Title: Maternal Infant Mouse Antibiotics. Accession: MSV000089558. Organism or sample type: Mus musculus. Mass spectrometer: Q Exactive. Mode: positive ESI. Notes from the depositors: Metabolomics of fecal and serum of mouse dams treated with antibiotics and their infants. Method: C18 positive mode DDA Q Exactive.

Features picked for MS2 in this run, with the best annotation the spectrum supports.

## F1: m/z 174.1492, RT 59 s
strong (>30%): 72.081 [C4H10N+] 129.091 [C7H13O2+ (C2H7N lost)]
medium (5-30%): 57.070 [C4H9+] 90.091 [C4H12NO+ (C5H8O lost)] 90.948 95.086 [C7H11+ (C2H9NO2 lost)] 97.065 [C6H9O+ (C3H11NO lost)] 98.984 100.112 [C6H14N+ (C3H6O2 lost)] 106.992 111.008 111.081 [C7H11O+ (C2H9NO lost)] 114.092 [C6H12NO+ (C3H8O lost)] 125.003 126.956 128.143 [C8H18N+ (CH2O2 lost)] 128.951 129.018 130.094 132.903 139.003 139.075 151.938 174.149 [precursor]
weak (<5%): 53.940 68.997 69.070 [C5H9+] 156.966
Which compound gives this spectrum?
Likely formula C9H19NO2 ([M+H]+, ion C9H20NO2+). Estimated probability 0.93.
Ranked candidates for C9H19NO2 [M+H]+: 2-(dimethylamino)ethyl 3-methylbutanoate, CC(C)CC(=O)OCCN(C)C (0.09); 2-(dimethylamino)ethyl 2-methylbutanoate, CCC(C)C(=O)OCCN(C)C (0.05); 2-(ethylamino)ethyl 3-methylbutanoate, CCNCCOC(=O)CC(C)C (0.04); 1-(dimethylamino)ethyl pentanoate, CCCCC(=O)OC(C)N(C)C (0.04); something else (0.78)

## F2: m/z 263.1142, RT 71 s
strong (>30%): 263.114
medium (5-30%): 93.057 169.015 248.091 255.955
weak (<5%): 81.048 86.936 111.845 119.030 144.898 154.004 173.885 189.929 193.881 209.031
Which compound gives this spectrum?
No confident match or formula.

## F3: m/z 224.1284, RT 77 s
strong (>30%): 165.055 [C9H9O3+ (C3H9N lost)] 224.128 [precursor]
medium (5-30%): 58.066 [C3H8N+] 60.081 [C3H10N+] 79.055 [C6H7+] 93.070 [C7H9+] 105.034 [C7H5O+] 113.964 121.065 [C8H9O+] 137.964 141.959 155.975 156.983 159.969 177.957 200.973
weak (<5%): 87.044 [C4H7O2+] 91.054 [C7H7+] 94.073 101.060 [C5H9O2+] 119.049 [C8H7O+] 132.959 156.976 159.946 166.058 174.993 180.066 [C9H10NO3+ (C3H8 lost)] 182.962
What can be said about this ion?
Ion formula C12H18NO3+; adduct and structure open. Estimated probability 1.00.

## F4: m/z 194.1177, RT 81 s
strong (>30%): 76.040 [C2H6NO2+] 91.054 [C7H7+] 194.118 [precursor]
medium (5-30%): 58.066 [C3H8N+] 92.058 131.951 135.044 [C8H7O2+ (C3H9N lost)] 149.962
weak (<5%): 73.029 [C3H5O2+] 77.043 89.060 172.978
Identity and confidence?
Ion formula C11H16NO2+; adduct and structure open. Estimated probability 1.00.

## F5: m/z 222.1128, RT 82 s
strong (>30%): 58.066 [C3H8N+] 119.049 [C8H7O+] 178.123 [C11H16NO+ (CO2 lost)] 222.113 [precursor]
medium (5-30%): 60.081 [C3H10N+] 79.054 [C6H7+] 91.054 [C7H7+] 93.070 [C7H9+] 101.060 [C5H9O2+] 105.034 [C7H5O+] 113.964 120.053 121.065 [C8H9O+] 135.044 [C8H7O2+ (C4H9NO lost)] 137.964 141.959 149.023 [C8H5O3+ (C4H11N lost)] 155.975 156.983 159.946 163.039 [C9H7O3+ (C3H9N lost)] 165.055 [C9H9O3+ (C3H7N lost)] 177.957 179.126 200.973
weak (<5%): 59.074 159.969 182.962
Which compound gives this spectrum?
Ion formula C12H16NO3+; adduct and structure open. Estimated probability 1.00.

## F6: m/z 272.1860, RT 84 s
strong (>30%): 58.066 [C3H8N+] 272.186 [precursor]
medium (5-30%): 81.070 [C6H9+] 84.960 115.039 [C5H7O3+] 123.117 [C9H15+] 140.144 [C9H18N+] 174.900 192.911 220.906 248.901
weak (<5%): 74.097 84.081 [C5H10N+] 85.029 [C4H5O2+] 100.076 133.065 169.087 192.139 193.889 210.921 232.925 237.113
Identity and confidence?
Likely formula C14H25NO4 ([M+H]+, ion C14H26NO4+). Estimated probability 0.97.
Ranked candidates for C14H25NO4 [M+H]+: COC(=O)CCC(=O)OC1CC(C)(C)NC(C)(C)C1 (0.30); CC1(C)CC(OC(=O)CCCC(=O)O)CC(C)(C)N1 (0.28); CC(CC(=O)OC1CC(C)(C)NC(C)(C)C1)C(=O)O (0.04); something else (0.38)

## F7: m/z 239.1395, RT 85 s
strong (>30%): 59.050 [C3H7O+] 101.060 [C5H9O2+] 105.034 [C7H5O+] 149.060 [C9H9O2+ (C3H10N2O lost)] 163.076 [C10H11O2+ (C2H8N2O lost)]
medium (5-30%): 60.081 [C3H10N+] 73.029 [C3H5O2+] 76.040 [C2H6NO2+] 89.060 90.977 91.055 [C7H7+] 106.037 109.065 [C7H9O+] 123.041 123.081 [C8H11O+] 137.060 [C8H9O2+] 150.063 164.079 181.049 181.084 194.081 [C10H12NO3+ (C2H7N lost)]
weak (<5%): 58.066 [C3H8N+] 88.085 187.109 196.940 216.951 217.192 217.912
Annotation?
Likely formula C12H15NO3 ([M+NH4]+, ion C12H19N2O3+). Estimated probability 0.97.

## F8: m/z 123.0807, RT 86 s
strong (>30%): 123.081 [precursor]
medium (5-30%): 67.055 [C5H7+ (C3H4O lost)] 79.055 [C6H7+ (C2H4O lost)] 81.070 [C6H9+ (C2H2O lost)] 82.065 89.060 95.086 [C7H11+ (CO lost)] 96.045
weak (<5%): 52.023 55.018 [C3H3O+ (C5H8 lost)] 55.935 69.034 [C4H5O+ (C4H6 lost)] 70.013 79.018 [C5H3O+ (C3H8 lost)] 80.050 93.070 [C7H9+ (CH2O lost)] 96.089 97.008 100.025 105.034 112.040
Annotation?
Ion formula C8H11O+; adduct and structure open. Estimated probability 0.96.

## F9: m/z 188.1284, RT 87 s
strong (>30%): 71.050 [C4H7O+] 111.081 [C7H11O+ (C2H7NO2 lost)] 125.096 [C8H13O+ (CH5NO2 lost)] 153.091 [C9H13O2+ (H2O + NH3 lost)]
medium (5-30%): 55.055 [C4H7+] 67.055 [C5H7+] 69.070 [C5H9+] 81.070 [C6H9+] 83.086 [C6H11+] 85.065 [C5H9O+] 93.070 [C7H9+ (C2H9NO3 lost)] 97.065 [C6H9O+ (C3H9NO2 lost)] 107.086 [C8H11+ (CH7NO3 lost)] 109.065 [C7H9O+ (C2H9NO2 lost)] 109.101 [C8H13+ (CH5NO3 lost)] 112.084 123.081 [C8H11O+ (CH7NO2 lost)] 126.100 135.117 154.094 171.102 [C9H15O3+ (NH3 lost)] 171.138
weak (<5%): 79.055 [C6H7+] 95.086 99.081 129.091 [C7H13O2+ (C2H5NO lost)] 153.127
What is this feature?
Likely formula C9H14O3 ([M+NH4]+, ion C9H18NO3+). Estimated probability 0.90.

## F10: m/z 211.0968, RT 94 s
strong (>30%): 105.034 [C7H5O+] 149.060 [C9H9O2+ (C2H6O2 lost)]
medium (5-30%): 90.055 114.066 122.996 129.018 [C5H5O4+ (C6H10 lost)] 150.063
weak (<5%): 106.037 123.980 157.014
What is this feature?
Likely formula C11H14O4 ([M+H]+, ion C11H15O4+). Class: Benzene and substituted derivatives. Estimated probability 0.96.
Ranked candidates for C11H14O4 [M+H]+: 2-(2-Hydroxyethoxy)ethyl benzoate, O=C(OCCOCCO)c1ccccc1 (0.55); something else (0.45)

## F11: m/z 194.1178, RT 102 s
strong (>30%): 135.044 [C8H7O2+ (C3H9N lost)] 194.118 [precursor]
medium (5-30%): 58.066 [C3H8N+] 76.040 [C2H6NO2+] 89.060 91.054 [C7H7+] 114.066 136.048 149.962
weak (<5%): 59.050 [C3H7O+] 73.029 [C3H5O2+] 75.947 78.074 83.930 85.946 87.044 88.047 107.050 119.951 125.964 126.972 131.951 154.967 155.917 163.962 172.953 172.978 176.972
Annotation?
Ion formula C11H16NO2+; adduct and structure open. Estimated probability 1.00.

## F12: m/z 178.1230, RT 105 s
strong (>30%): 57.070 [C4H9+] 105.034 [C7H5O+ (C4H11N lost)] 119.049 [C8H7O+ (C3H9N lost)] 131.974 178.123 [precursor]
medium (5-30%): 58.066 [C3H8N+] 73.029 88.022 90.948 91.054 [C7H7+ (C4H9NO lost)] 113.964 115.979 117.055 121.065 [C8H9O+ (C3H7N lost)] 132.969 135.946 155.975 159.969
weak (<5%): 55.935 59.050 [C3H7O+] 66.894 75.092 79.063 96.985 114.036 120.052 121.852 159.993
Identity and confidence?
Ion formula C11H16NO+; adduct and structure open. Estimated probability 0.98.
